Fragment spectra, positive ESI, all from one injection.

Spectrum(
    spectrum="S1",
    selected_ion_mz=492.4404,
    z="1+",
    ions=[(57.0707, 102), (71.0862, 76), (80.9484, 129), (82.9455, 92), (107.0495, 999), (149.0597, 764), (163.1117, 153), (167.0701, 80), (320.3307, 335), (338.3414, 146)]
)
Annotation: Ion C31H58NO3+, likely [M+NH4]+ of C31H54O3; structure open. Estimated probability 0.99. Elutes at 25.3 min.
Candidates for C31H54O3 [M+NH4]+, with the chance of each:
octadecyl 3-(3-tert-butyl-4-hydroxyphenyl)propanoate, CCCCCCCCCCCCCCCCCCOC(=O)CCc1ccc(O)c(C(C)(C)C)c1 0.15
tetradecyl 3-(3,5-ditert-butyl-4-hydroxyphenyl)propanoate, CCCCCCCCCCCCCCOC(=O)CCc1cc(C(C)(C)C)c(O)c(C(C)(C)C)c1 0.15
none of these 0.70
Peak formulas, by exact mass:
57.0707 C4H9+
71.0862 C5H11+
107.0495 C7H7O+
149.0597 C9H9O2+
163.1117 C11H15O+
167.0701 C9H11O3+

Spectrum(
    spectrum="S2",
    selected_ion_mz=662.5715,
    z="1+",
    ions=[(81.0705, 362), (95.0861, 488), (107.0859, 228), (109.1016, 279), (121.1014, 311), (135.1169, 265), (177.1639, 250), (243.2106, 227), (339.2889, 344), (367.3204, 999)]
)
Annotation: Ion C41H76NO5+, likely [M+NH4]+ of C41H72O5; structure open. Estimated probability 0.95. Elutes at 25.3 min.
Peak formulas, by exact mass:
81.0705 C6H9+
95.0861 C7H11+
107.0859 C8H11+
109.1016 C8H13+
135.1169 C10H15+
177.1639 C13H21+
243.2106 C18H27+
367.3204 C23H43O3+

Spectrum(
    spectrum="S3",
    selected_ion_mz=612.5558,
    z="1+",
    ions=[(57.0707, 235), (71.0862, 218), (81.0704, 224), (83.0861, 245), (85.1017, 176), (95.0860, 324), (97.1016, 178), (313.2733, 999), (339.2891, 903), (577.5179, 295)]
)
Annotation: diacylglycerol; DG 16:0_18:1; C37H70O5; [M+NH4]+. Elutes at 25.4 min.
Peak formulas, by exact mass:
57.0707 C4H9+
71.0862 C5H11+
81.0704 C6H9+
83.0861 C6H11+
85.1017 C6H13+
95.0860 C7H11+
97.1016 C7H13+

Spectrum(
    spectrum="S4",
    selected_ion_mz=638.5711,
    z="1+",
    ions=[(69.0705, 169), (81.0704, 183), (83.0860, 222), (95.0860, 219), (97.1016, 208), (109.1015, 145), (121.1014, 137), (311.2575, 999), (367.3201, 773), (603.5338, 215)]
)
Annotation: Lipid: DG 16:1_20:1 (C39H72O5, [M+NH4]+). Double-bond positions are not determined. Elutes at 25.4 min.
Peak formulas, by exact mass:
69.0705 C5H9+
81.0704 C6H9+
83.0860 C6H11+
95.0860 C7H11+
97.1016 C7H13+
109.1015 C8H13+

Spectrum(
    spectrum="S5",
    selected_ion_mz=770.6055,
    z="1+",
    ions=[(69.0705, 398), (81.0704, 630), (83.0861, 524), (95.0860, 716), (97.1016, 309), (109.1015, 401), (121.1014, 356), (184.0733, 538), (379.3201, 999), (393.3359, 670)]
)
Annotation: Lipid: PC O-36:3 (C44H84NO7P, [M+H]+). Elutes at 25.6 min.
Peak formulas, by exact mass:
69.0705 C5H9+
81.0704 C6H9+
83.0861 C6H11+
95.0860 C7H11+
97.1016 C7H13+
109.1015 C8H13+
184.0733 C5H15NO4P+

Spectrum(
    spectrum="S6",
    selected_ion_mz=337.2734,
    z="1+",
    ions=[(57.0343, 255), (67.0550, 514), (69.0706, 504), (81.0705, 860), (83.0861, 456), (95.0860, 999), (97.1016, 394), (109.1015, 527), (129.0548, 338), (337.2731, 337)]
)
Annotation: Lipid MG 18:2 (C21H38O4, [M+H-H2O]+); chains and positions are not fixed. Estimated probability 0.91. Elutes at 25.6 min.
Peak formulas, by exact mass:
57.0343 C3H5O+
67.0550 C5H7+
69.0706 C5H9+
81.0705 C6H9+
83.0861 C6H11+
95.0860 C7H11+
97.1016 C7H13+
109.1015 C8H13+
129.0548 C6H9O3+
337.2731 C21H37O3+ precursor

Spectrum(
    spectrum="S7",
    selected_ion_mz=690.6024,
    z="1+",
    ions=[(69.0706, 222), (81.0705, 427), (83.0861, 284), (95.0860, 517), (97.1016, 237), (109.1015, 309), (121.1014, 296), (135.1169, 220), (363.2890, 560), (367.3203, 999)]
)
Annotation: diacylglycerol; DG 20:1_20:3; C43H76O5; [M+NH4]+. Elutes at 25.7 min.
Peak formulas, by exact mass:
69.0706 C5H9+
81.0705 C6H9+
83.0861 C6H11+
95.0860 C7H11+
97.1016 C7H13+
109.1015 C8H13+
135.1169 C10H15+

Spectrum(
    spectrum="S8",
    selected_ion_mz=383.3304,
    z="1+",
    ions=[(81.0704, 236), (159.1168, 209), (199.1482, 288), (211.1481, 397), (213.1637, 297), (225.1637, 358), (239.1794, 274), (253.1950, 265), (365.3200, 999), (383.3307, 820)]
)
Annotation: The ion is C27H43O+. Estimated probability 1.00. Elutes at 25.7 min.
Candidates, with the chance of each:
CC(C)CCCC(C)C1CC=C2C3=C(CCC21C)C1(C)CCC(O)CC1=CC3 as [M+H]+ 0.08
CC(C)CCCC(C)C1CCC2C3C(O)C=C4CC(O)CCC4(C)C3CC(O)C12C as [M+H-2H2O]+ 0.06
none of these 0.86
Peak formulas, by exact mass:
81.0704 C6H9+
159.1168 C12H15+
199.1482 C15H19+
211.1481 C16H19+
213.1637 C16H21+
225.1637 C17H21+
239.1794 C18H23+
253.1950 C19H25+
365.3200 C27H41+ (loss of H2O)
383.3307 C27H43O+ precursor

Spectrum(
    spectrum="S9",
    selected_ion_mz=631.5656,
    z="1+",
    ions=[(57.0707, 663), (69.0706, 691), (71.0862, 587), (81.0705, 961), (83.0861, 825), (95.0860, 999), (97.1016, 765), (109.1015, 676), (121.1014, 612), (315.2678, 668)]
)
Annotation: Best ion formula, uncertain: C41H75O4+. Estimated probability 0.88. Elutes at 25.7 min.
Peak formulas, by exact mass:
57.0707 C4H9+
69.0706 C5H9+
71.0862 C5H11+
81.0705 C6H9+
83.0861 C6H11+
95.0860 C7H11+
97.1016 C7H13+
109.1015 C8H13+

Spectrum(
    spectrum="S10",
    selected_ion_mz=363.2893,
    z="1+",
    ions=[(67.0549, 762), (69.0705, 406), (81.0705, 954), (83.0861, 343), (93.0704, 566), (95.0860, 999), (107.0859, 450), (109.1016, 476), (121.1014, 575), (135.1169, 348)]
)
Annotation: The ion is C23H39O3+. Estimated probability 1.00. Possibly an in-source product of S7. Elutes at 25.7 min.
Peak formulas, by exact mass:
67.0549 C5H7+
69.0705 C5H9+
81.0705 C6H9+
83.0861 C6H11+
93.0704 C7H9+
95.0860 C7H11+
107.0859 C8H11+
109.1016 C8H13+
135.1169 C10H15+

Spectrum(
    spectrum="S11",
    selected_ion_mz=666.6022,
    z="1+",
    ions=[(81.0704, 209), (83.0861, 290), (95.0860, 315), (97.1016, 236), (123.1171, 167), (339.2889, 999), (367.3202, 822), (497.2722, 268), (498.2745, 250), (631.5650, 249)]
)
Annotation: Fragments are those of a diacylglycerol. Mass fits DG 18:1_20:1, C41H76O5, as [M+NH4]+. Double-bond positions are not determined. Elutes at 25.8 min.
Peak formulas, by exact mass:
81.0704 C6H9+
83.0861 C6H11+
95.0860 C7H11+
97.1016 C7H13+
123.1171 C9H15+

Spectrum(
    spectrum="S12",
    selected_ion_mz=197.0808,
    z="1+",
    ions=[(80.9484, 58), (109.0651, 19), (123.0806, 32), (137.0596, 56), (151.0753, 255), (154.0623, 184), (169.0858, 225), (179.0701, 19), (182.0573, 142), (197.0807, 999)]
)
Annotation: Ion C10H13O4+, likely [M+H]+ of C10H12O4; structure open. Estimated probability 0.98. Elutes at 26.0 min.
Candidates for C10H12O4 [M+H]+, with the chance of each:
2,6-dimethoxy-3,5-dimethylcyclohexa-2,5-diene-1,4-dione, COC1=C(C)C(=O)C(C)=C(OC)C1=O 0.07
Aurantiogliocladin, COC1=C(OC)C(=O)C(C)=C(C)C1=O 0.05
4,5-dimethoxy-3,6-dimethylcyclohexa-3,5-diene-1,2-dione, COC1=C(C)C(=O)C(=O)C(C)=C1OC 0.04
none of these 0.84
Peak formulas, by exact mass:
109.0651 C7H9O+ (loss of C3H4O3)
123.0806 C8H11O+ (loss of C2H2O3)
137.0596 C8H9O2+ (loss of C2H4O2)
151.0753 C9H11O2+ (loss of CH2O2)
154.0623 C8H10O3+•
169.0858 C9H13O3+ (loss of CO)
179.0701 C10H11O3+ (loss of H2O)
182.0573 C9H10O4+•
197.0807 C10H13O4+ precursor

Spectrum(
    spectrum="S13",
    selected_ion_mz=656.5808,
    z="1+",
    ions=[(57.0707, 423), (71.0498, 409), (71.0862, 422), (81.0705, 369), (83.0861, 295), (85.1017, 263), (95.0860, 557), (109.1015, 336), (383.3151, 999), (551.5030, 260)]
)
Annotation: Lipid: TG 36:0 (C39H74O6, [M+NH4]+). Elutes at 26.1 min.
Peak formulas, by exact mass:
57.0707 C4H9+
71.0498 C4H7O+
71.0862 C5H11+
81.0705 C6H9+
83.0861 C6H11+
85.1017 C6H13+
95.0860 C7H11+
109.1015 C8H13+
551.5030 C35H67O4+

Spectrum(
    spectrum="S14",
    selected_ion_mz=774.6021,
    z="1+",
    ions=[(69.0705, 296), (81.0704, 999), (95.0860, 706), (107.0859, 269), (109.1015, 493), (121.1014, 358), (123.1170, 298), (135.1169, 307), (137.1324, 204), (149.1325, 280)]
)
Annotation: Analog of PE 34:1; mass difference +56.0626, +C4H8. Likely C43H84NO8P, observed as [M+H]+. Suggests C4H8 more (longer chain). The link is tentative. Elutes at 26.2 min.
Peak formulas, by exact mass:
69.0705 C5H9+
81.0704 C6H9+
95.0860 C7H11+
107.0859 C8H11+
109.1015 C8H13+
123.1170 C9H15+
135.1169 C10H15+
137.1324 C10H17+
149.1325 C11H17+

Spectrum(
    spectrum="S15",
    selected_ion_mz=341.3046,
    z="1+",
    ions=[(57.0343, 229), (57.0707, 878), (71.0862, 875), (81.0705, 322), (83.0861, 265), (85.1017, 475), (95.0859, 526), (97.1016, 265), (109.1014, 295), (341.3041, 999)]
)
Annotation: Lipid MG 18:0 (C21H42O4, [M+H-H2O]+); chains and positions are not fixed. Estimated probability 0.90. Elutes at 26.2 min.
Peak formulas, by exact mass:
57.0343 C3H5O+
57.0707 C4H9+
71.0862 C5H11+
81.0705 C6H9+
83.0861 C6H11+
85.1017 C6H13+
95.0859 C7H11+
97.1016 C7H13+
109.1014 C8H13+
341.3041 C21H41O3+ precursor

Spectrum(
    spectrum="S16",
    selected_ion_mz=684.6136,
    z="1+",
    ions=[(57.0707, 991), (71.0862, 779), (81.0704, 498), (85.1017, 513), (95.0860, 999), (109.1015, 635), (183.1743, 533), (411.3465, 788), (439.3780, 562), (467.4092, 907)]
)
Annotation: The ion is C41H82NO6+. Estimated probability 1.00. Elutes at 26.3 min.
Peak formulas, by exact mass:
57.0707 C4H9+
71.0862 C5H11+
81.0704 C6H9+
85.1017 C6H13+
95.0860 C7H11+
109.1015 C8H13+
183.1743 C12H23O+
439.3780 C27H51O4+
467.4092 C29H55O4+

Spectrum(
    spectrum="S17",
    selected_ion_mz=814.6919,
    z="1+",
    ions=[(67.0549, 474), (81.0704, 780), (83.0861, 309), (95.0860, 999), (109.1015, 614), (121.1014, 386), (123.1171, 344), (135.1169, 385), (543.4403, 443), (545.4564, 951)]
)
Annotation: Lipid: TG 48:5 (C51H88O6, [M+NH4]+). Elutes at 26.4 min.
Peak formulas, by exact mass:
67.0549 C5H7+
81.0704 C6H9+
83.0861 C6H11+
95.0860 C7H11+
109.1015 C8H13+
123.1171 C9H15+
135.1169 C10H15+
545.4564 C35H61O4+

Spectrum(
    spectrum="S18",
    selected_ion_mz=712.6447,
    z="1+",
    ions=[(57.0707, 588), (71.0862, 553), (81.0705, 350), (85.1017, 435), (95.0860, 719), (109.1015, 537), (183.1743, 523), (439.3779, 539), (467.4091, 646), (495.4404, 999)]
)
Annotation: [M+NH4]+ of TG 40:0, C43H82O6 (rule-based lipid annotation). Only the total of carbons and double bonds is known. Elutes at 26.5 min.
Peak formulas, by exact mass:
57.0707 C4H9+
71.0862 C5H11+
81.0705 C6H9+
85.1017 C6H13+
95.0860 C7H11+
109.1015 C8H13+
183.1743 C12H23O+
439.3779 C27H51O4+
495.4404 C31H59O4+

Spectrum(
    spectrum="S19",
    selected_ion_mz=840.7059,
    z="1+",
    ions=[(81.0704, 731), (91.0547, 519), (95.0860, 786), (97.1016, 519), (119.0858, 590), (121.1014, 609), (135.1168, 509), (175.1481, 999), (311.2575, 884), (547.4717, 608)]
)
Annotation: Level 3: TG 50:6 | C53H90O6 | [M+NH4]+. Sum composition; the individual chains are not resolved. Elutes at 26.5 min.
Peak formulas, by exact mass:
81.0704 C6H9+
91.0547 C7H7+
95.0860 C7H11+
97.1016 C7H13+
119.0858 C9H11+
135.1168 C10H15+
175.1481 C13H19+
547.4717 C35H63O4+

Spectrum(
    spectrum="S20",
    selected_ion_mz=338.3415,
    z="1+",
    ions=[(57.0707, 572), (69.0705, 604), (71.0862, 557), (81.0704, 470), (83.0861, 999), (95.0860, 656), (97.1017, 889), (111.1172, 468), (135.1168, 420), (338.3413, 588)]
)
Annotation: The ion is C22H44NO+. Estimated probability 1.00. Elutes at 26.6 min.
Peak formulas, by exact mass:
57.0707 C4H9+
69.0705 C5H9+
71.0862 C5H11+
81.0704 C6H9+
83.0861 C6H11+
95.0860 C7H11+
97.1017 C7H13+
111.1172 C8H15+
135.1168 C10H15+
338.3413 C22H44NO+ precursor

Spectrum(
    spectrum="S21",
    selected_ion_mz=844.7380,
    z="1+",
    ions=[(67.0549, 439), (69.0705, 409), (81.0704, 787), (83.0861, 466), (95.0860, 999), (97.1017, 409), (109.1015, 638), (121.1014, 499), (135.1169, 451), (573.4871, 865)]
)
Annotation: triacylglycerol; TG 50:4; C53H94O6; [M+NH4]+. Sum composition; the individual chains are not resolved. Elutes at 26.7 min.
Peak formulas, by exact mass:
67.0549 C5H7+
69.0705 C5H9+
81.0704 C6H9+
83.0861 C6H11+
95.0860 C7H11+
97.1017 C7H13+
109.1015 C8H13+
135.1169 C10H15+

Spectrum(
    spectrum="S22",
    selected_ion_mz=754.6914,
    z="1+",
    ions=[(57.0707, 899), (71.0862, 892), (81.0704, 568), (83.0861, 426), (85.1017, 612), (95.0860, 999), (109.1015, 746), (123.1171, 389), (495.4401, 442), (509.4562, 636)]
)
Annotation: The ion is C46H92NO6+. Class: Glycerolipids. Estimated probability 0.99. Elutes at 26.8 min.
Peak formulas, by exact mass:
57.0707 C4H9+
71.0862 C5H11+
81.0704 C6H9+
83.0861 C6H11+
85.1017 C6H13+
95.0860 C7H11+
109.1015 C8H13+
123.1171 C9H15+
509.4562 C32H61O4+

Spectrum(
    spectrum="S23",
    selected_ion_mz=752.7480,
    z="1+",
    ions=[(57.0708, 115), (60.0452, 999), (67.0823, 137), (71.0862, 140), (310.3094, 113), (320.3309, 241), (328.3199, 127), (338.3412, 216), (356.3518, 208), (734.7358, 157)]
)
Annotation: Ion C48H98NO4+, likely [M+H]+ of C48H97NO4; structure open. Estimated probability 0.99. Elutes at 26.8 min.
Peak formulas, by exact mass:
57.0708 C4H9+
60.0452 C2H6NO+
71.0862 C5H11+

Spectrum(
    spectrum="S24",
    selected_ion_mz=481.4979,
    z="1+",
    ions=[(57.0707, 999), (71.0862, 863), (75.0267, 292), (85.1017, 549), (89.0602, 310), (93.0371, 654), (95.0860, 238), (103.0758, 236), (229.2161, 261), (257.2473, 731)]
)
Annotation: Ion C32H65O2+, likely [M+H]+ of C32H64O2; structure open. Class: Fatty Acyls. Estimated probability 0.99. Elutes at 26.8 min.
Peak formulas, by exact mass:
57.0707 C4H9+
71.0862 C5H11+
85.1017 C6H13+
95.0860 C7H11+
103.0758 C5H11O2+
229.2161 C14H29O2+
257.2473 C16H33O2+

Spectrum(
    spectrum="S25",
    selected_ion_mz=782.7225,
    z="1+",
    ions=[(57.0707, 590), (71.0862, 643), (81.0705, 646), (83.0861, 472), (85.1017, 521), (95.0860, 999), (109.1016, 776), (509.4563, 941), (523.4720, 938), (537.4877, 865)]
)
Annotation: [M+NH4]+ of TG 45:0, C48H92O6 (rule-based lipid annotation). Sum composition; the individual chains are not resolved. Elutes at 26.9 min.
Peak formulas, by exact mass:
57.0707 C4H9+
71.0862 C5H11+
81.0705 C6H9+
83.0861 C6H11+
85.1017 C6H13+
95.0860 C7H11+
109.1016 C8H13+
509.4563 C32H61O4+
523.4720 C33H63O4+
537.4877 C34H65O4+

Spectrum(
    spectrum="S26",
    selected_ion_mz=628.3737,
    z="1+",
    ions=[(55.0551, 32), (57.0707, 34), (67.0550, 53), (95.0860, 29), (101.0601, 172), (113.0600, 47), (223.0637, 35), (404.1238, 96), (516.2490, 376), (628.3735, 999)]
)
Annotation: [M+H]+ of C38H49N3O5: Bemotrizinol, CCCCC(CC)COc1ccc(-c2nc(-c3ccc(OC)cc3)nc(-c3ccc(OCC(CC)CCCC)cc3O)n2)c(O)c1, or an isomer much like it. Estimated probability 1.00. Elutes at 27.0 min.
Candidates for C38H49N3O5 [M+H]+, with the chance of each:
Bemotrizinol, CCCCC(CC)COc1ccc(-c2nc(-c3ccc(OC)cc3)nc(-c3ccc(OCC(CC)CCCC)cc3O)n2)c(O)c1 0.46
CCCCC(CC)COc1cccc(-c2nc(-c3ccc(OC)cc3)nc(-c3cccc(OCC(CC)CCCC)c3O)n2)c1O 0.04
CCCCC(CC)COc1cc(O)cc(-c2nc(-c3ccc(OC)cc3)nc(-c3ccc(OCC(CC)CCCC)cc3O)n2)c1 0.03
none of these 0.47
Peak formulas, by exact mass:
55.0551 C4H7+
57.0707 C4H9+
67.0550 C5H7+
95.0860 C7H11+
101.0601 C5H9O2+
113.0600 C6H9O2+
404.1238 C22H18N3O5+
516.2490 C30H34N3O5+
628.3735 C38H50N3O5+ precursor

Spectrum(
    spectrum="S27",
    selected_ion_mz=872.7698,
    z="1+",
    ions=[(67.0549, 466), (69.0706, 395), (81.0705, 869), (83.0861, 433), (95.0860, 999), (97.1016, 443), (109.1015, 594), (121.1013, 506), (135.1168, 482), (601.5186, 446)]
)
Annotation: [M+NH4]+ of TG 52:4, C55H98O6 (rule-based lipid annotation). Elutes at 27.0 min.
Peak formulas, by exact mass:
67.0549 C5H7+
69.0706 C5H9+
81.0705 C6H9+
83.0861 C6H11+
95.0860 C7H11+
97.1016 C7H13+
109.1015 C8H13+
135.1168 C10H15+
601.5186 C39H69O4+

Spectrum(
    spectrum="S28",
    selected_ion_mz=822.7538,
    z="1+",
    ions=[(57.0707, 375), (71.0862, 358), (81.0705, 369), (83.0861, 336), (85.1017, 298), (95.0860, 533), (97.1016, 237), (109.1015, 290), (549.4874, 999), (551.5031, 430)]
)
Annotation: [M+NH4]+ of TG 48:1, C51H96O6 (rule-based lipid annotation). Sum composition; the individual chains are not resolved. Elutes at 27.1 min.
Peak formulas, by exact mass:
57.0707 C4H9+
71.0862 C5H11+
81.0705 C6H9+
83.0861 C6H11+
85.1017 C6H13+
95.0860 C7H11+
97.1016 C7H13+
109.1015 C8H13+
549.4874 C35H65O4+
551.5031 C35H67O4+

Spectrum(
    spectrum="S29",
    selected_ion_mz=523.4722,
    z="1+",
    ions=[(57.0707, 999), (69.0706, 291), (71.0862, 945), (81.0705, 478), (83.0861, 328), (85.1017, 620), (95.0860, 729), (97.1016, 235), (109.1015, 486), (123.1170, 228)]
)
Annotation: The ion is C33H63O4+. Estimated probability 1.00. Elutes at 27.1 min.
Peak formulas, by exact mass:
57.0707 C4H9+
69.0706 C5H9+
71.0862 C5H11+
81.0705 C6H9+
83.0861 C6H11+
85.1017 C6H13+
95.0860 C7H11+
97.1016 C7H13+
109.1015 C8H13+
123.1170 C9H15+

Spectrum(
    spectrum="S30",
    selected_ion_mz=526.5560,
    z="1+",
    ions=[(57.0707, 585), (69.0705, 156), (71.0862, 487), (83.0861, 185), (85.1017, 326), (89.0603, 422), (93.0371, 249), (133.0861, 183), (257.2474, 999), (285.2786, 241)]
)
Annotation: The ion is C34H72NO2+. Another ion of the same compound would help confirm this. Estimated probability 0.92. Elutes at 27.1 min.
Peak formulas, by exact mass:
57.0707 C4H9+
69.0705 C5H9+
71.0862 C5H11+
83.0861 C6H11+
85.1017 C6H13+
257.2474 C16H33O2+
285.2786 C18H37O2+

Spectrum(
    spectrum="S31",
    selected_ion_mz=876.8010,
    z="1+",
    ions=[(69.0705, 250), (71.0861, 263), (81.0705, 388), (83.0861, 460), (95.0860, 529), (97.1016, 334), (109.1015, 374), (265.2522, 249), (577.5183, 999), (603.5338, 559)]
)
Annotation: [M+NH4]+ of TG 52:2, C55H102O6 (rule-based lipid annotation). Sum composition; the individual chains are not resolved. Elutes at 27.3 min.
Peak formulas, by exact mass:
69.0705 C5H9+
71.0861 C5H11+
81.0705 C6H9+
83.0861 C6H11+
95.0860 C7H11+
97.1016 C7H13+
109.1015 C8H13+

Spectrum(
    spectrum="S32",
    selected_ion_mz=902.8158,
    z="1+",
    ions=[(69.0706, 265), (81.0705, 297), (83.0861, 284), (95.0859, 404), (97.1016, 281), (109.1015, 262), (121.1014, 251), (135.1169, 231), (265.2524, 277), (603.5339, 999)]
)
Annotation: Lipid: TG 54:3 (C57H104O6, [M+NH4]+). Elutes at 27.3 min.
Peak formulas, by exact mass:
69.0706 C5H9+
81.0705 C6H9+
83.0861 C6H11+
95.0859 C7H11+
97.1016 C7H13+
109.1015 C8H13+
135.1169 C10H15+
265.2524 C18H33O+

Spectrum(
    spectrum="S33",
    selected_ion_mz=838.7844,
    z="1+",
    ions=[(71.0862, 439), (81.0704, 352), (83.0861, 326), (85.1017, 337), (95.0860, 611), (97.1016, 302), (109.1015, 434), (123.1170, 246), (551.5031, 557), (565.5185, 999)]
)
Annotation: Lipid: TG 49:0 (C52H100O6, [M+NH4]+). Elutes at 27.4 min.
Peak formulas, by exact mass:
71.0862 C5H11+
81.0704 C6H9+
83.0861 C6H11+
85.1017 C6H13+
95.0860 C7H11+
97.1016 C7H13+
109.1015 C8H13+
123.1170 C9H15+
551.5031 C35H67O4+

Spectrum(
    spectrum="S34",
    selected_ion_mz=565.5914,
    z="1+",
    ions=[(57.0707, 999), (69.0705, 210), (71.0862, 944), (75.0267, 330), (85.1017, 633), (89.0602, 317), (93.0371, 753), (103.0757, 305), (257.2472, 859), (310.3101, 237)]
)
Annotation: The ion is C38H77O2+. Another ion of the same compound would help confirm this. Estimated probability 0.93. Elutes at 27.9 min.
Peak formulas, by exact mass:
57.0707 C4H9+
69.0705 C5H9+
71.0862 C5H11+
85.1017 C6H13+
103.0757 C5H11O2+
257.2472 C16H33O2+

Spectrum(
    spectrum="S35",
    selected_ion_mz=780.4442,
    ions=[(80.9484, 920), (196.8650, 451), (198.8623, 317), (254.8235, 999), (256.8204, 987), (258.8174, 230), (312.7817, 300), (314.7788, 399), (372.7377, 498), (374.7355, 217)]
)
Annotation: Unknown. Elutes at 27.9 min.

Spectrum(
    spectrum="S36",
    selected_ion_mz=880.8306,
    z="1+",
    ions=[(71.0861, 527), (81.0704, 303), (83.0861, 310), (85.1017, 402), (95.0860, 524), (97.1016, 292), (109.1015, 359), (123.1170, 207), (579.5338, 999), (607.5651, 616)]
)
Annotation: Level 3: TG 52:0 | C55H106O6 | [M+NH4]+. Elutes at 28.0 min.
Peak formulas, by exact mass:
71.0861 C5H11+
81.0704 C6H9+
83.0861 C6H11+
85.1017 C6H13+
95.0860 C7H11+
97.1016 C7H13+
109.1015 C8H13+
123.1170 C9H15+

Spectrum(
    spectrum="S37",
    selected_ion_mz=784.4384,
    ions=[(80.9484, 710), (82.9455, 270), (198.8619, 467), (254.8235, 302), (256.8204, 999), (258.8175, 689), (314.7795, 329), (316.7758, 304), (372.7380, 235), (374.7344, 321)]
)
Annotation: No annotation. Elutes at 28.0 min.

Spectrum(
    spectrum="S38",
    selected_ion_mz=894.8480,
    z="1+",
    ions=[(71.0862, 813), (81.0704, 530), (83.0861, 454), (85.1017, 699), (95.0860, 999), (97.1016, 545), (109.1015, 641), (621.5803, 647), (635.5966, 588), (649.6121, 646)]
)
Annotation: triacylglycerol; TG 53:0; C56H108O6; [M+NH4]+. Only the total of carbons and double bonds is known. Elutes at 28.3 min.
Peak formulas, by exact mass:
71.0862 C5H11+
81.0704 C6H9+
83.0861 C6H11+
85.1017 C6H13+
95.0860 C7H11+
97.1016 C7H13+
109.1015 C8H13+

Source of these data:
Organism listed for the study: Bathymodiolus antarcticus|1684310
Instrument: Q Exactive
Preparation in this study: Gill filament tissue extracts analysed by UPLC-MS/MS on a Q Exactive.
This injection: material: gill filament
Dataset: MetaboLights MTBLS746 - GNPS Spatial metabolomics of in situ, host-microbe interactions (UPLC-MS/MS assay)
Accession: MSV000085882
